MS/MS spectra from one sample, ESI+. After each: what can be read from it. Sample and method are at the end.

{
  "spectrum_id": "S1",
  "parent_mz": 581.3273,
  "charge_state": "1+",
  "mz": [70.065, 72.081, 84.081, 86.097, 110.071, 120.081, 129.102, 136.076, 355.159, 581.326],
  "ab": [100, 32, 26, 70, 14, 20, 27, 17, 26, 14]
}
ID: C25H46N6NaO8+; most likely C25H46N6O8 as [M+Na]+. No structure assigned. Class: Carboxylic acids and derivatives. Another ion of the same compound would help confirm this. Retention 2.8 min.
Peak formulas, by exact mass: 70.065 C4H8N+ | 72.081 C4H10N+ | 84.081 C5H10N+ | 86.097 C5H12N+ | 110.071 C5H8N3+ | 120.081 C8H10N+ | 136.076 C8H10NO+ | 581.326 precursor

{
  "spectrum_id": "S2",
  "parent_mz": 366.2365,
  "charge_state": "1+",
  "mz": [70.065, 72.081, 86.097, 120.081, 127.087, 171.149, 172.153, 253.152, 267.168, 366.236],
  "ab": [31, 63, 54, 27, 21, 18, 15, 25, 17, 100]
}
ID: C17H33N3NaO4+; most likely C17H33N3O4 as [M+Na]+. No structure assigned. Retention 2.6 min.
Peak formulas, by exact mass: 70.065 C4H8N+ | 72.081 C4H10N+ | 86.097 C5H12N+ | 120.081 C8H10N+ | 127.087 C6H11N2O+ | 171.149 C9H19N2O+ | 253.152 C11H22N2NaO3+ | 267.168 C12H24N2NaO3+ (C5H9NO lost) | 366.236 precursor

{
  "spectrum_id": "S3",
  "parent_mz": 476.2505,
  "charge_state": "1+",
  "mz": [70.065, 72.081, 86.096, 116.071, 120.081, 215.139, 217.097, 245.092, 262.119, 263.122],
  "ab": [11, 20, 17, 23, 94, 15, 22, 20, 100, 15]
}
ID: C23H34N5O6+; most likely C23H33N5O6 as [M+H]+. No structure assigned. Class: Carboxylic acids and derivatives. Retention 2.7 min.
Peak formulas, by exact mass: 70.065 C4H8N+ | 72.081 C4H10N+ | 86.096 C5H12N+ | 116.071 C5H10NO2+ | 120.081 C8H10N+ | 215.139 C10H19N2O3+ | 217.097 C12H13N2O2+ | 245.092 C13H13N2O3+ | 262.119 C13H16N3O3+
Ranked candidates for C23H33N5O6 [M+H]+: CC(C)C(NC(=O)C(CC(N)=O)NC(=O)C(N)Cc1ccccc1)C(=O)N1CCCC1C(=O)O (in silico): 0.21 | other: 0.79

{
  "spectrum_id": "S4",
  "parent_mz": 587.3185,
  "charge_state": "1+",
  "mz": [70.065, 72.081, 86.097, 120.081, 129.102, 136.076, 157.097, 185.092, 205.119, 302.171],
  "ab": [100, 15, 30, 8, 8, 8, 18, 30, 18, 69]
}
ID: Composition C29H43N6O7+; not identified further. Class: Polypeptides. Retention 2.9 min.
Peak formulas, by exact mass: 70.065 C4H8N+ | 72.081 C4H10N+ | 86.097 C5H12N+ | 120.081 C8H10N+ | 136.076 C8H10NO+ | 157.097 C7H13N2O2+ | 185.092 C8H13N2O3+ | 205.119 C8H17N2O4+ | 302.171 C13H24N3O5+

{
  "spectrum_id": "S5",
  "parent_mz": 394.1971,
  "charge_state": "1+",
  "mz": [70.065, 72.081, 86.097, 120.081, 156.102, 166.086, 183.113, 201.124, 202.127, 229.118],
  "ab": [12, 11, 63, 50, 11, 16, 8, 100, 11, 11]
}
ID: C19H28N3O6+; most likely C19H27N3O6 as [M+H]+. No structure assigned. Class: Polypeptides. Retention 2.8 min.
Peak formulas, by exact mass: 70.065 C4H8N+ | 72.081 C4H10N+ | 86.097 C5H12N+ | 120.081 C8H10N+ | 156.102 C8H14NO2+ | 166.086 C9H12NO2+ | 183.113 C9H15N2O2+ | 201.124 C9H17N2O3+ | 229.118 C10H17N2O4+
Ranked candidates for C19H27N3O6 [M+H]+: Asp-Ile-Phe, CCC(C)C(NC(=O)C(N)CC(=O)O)C(=O)NC(Cc1ccccc1)C(=O)O: 0.52 | Asp-Leu-Phe, CC(C)CC(NC(=O)C(N)CC(=O)O)C(=O)NC(Cc1ccccc1)C(=O)O: 0.07 | other: 0.41

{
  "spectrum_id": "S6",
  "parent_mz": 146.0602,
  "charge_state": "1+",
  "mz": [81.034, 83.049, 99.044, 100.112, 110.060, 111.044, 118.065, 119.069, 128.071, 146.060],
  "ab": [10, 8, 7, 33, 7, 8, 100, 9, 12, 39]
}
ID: Composition C9H8NO+; not identified further. Class: Indoles and derivatives. Retention 2.9 min.
Peak formulas, by exact mass: 81.034 C5H5O+ (C4H3N lost) | 118.065 C8H8N+ (CO lost) | 146.060 precursor

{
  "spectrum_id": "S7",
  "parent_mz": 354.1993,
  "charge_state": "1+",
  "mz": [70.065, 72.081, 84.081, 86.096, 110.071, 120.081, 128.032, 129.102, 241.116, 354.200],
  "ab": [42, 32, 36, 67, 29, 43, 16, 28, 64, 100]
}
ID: C15H29N3NaO5+; most likely C15H29N3O5 as [M+Na]+. No structure assigned. Retention 2.6 min.
Peak formulas, by exact mass: 70.065 C4H8N+ | 72.081 C4H10N+ | 84.081 C5H10N+ | 86.096 C5H12N+ | 110.071 C5H8N3+ | 120.081 C8H10N+ | 128.032 C3H7NNaO3+ | 241.116 C9H18N2NaO4+ | 354.200 precursor

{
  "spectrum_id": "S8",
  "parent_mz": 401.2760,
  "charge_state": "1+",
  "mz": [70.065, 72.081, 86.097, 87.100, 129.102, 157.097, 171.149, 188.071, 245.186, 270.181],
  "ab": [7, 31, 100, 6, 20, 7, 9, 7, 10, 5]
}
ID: C19H37N4O5+; most likely C19H36N4O5 as [M+H]+. No structure assigned. Class: Polypeptides. Retention 2.7 min.
Peak formulas, by exact mass: 70.065 C4H8N+ | 72.081 C4H10N+ | 86.097 C5H12N+ | 157.097 C7H13N2O2+ | 171.149 C9H19N2O+ | 188.071 C11H10NO2+ | 245.186 C12H25N2O3+ | 270.181 C13H24N3O3+

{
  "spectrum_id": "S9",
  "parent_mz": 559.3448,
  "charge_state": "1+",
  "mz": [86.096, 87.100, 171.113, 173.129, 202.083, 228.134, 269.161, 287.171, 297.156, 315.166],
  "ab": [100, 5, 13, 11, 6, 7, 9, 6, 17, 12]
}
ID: C25H47N6O8+; most likely C25H46N6O8 as [M+H]+. No structure assigned. Class: Carboxylic acids and derivatives. Retention 2.8 min.
Peak formulas, by exact mass: 86.096 C5H12N+ | 171.113 C8H15N2O2+ | 173.129 C8H17N2O2+ | 202.083 C7H12N3O4+ | 228.134 C10H18N3O3+ | 287.171 C12H23N4O4+ | 315.166 C13H23N4O5+

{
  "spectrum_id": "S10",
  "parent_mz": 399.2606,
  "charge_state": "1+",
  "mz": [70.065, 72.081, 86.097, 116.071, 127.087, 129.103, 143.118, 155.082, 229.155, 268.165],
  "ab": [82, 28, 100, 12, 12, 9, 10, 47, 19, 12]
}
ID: C19H35N4O5+; most likely C19H34N4O5 as [M+H]+. No structure assigned. Class: Polypeptides. Retention 2.7 min.
Peak formulas, by exact mass: 70.065 C4H8N+ | 72.081 C4H10N+ | 86.097 C5H12N+ | 116.071 C5H10NO2+ | 127.087 C6H11N2O+ | 143.118 C7H15N2O+ | 155.082 C7H11N2O2+ | 229.155 C11H21N2O3+ | 268.165 C13H22N3O3+

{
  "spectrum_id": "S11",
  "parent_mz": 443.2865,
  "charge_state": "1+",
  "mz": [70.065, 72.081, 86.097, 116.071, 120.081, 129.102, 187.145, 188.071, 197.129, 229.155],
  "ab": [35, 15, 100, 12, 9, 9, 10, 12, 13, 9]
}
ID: C21H39N4O6+; most likely C21H38N4O6 as [M+H]+. No structure assigned. Retention 2.7 min.
Peak formulas, by exact mass: 70.065 C4H8N+ | 72.081 C4H10N+ | 86.097 C5H12N+ | 116.071 C5H10NO2+ | 120.081 C8H10N+ | 187.145 C9H19N2O2+ | 188.071 C11H10NO2+ | 197.129 C10H17N2O2+ | 229.155 C11H21N2O3+

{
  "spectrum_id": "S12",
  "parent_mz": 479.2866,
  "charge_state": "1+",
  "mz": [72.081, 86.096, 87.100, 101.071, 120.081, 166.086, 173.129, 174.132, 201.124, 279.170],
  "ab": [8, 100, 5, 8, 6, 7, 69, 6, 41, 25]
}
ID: C24H39N4O6+; most likely C24H38N4O6 as [M+H]+. No structure assigned. Class: Polypeptides. Retention 2.9 min.
Peak formulas, by exact mass: 72.081 C4H10N+ | 86.096 C5H12N+ | 101.071 C4H9N2O+ | 120.081 C8H10N+ | 166.086 C9H12NO2+ | 173.129 C8H17N2O2+ | 201.124 C9H17N2O3+ | 279.170 C15H23N2O3+
Ranked candidates for C24H38N4O6 [M+H]+: CCC(C)C(NC(=O)C(NC(=O)C(N)C(C)O)C(C)C)C(=O)NC(Cc1ccccc1)C(=O)O (in silico): 0.14 | CC(C)CC(NC(=O)C(NC(=O)C(N)C(C)O)C(C)C)C(=O)NC(Cc1ccccc1)C(=O)O (in silico): 0.05 | other: 0.81

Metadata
Species: Ruminococcus gnavus
MS platform: Q Exactive
Preparation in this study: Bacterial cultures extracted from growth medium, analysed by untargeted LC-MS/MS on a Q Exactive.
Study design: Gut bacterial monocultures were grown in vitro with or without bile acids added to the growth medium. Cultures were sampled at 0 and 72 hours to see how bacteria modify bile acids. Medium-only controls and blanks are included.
Treatment: no bile acids (control)
Time: 0 h
Material: bacterial culture
Strain: G025152275 | Mediterraneibacter gnavus ATCC 29149
Title: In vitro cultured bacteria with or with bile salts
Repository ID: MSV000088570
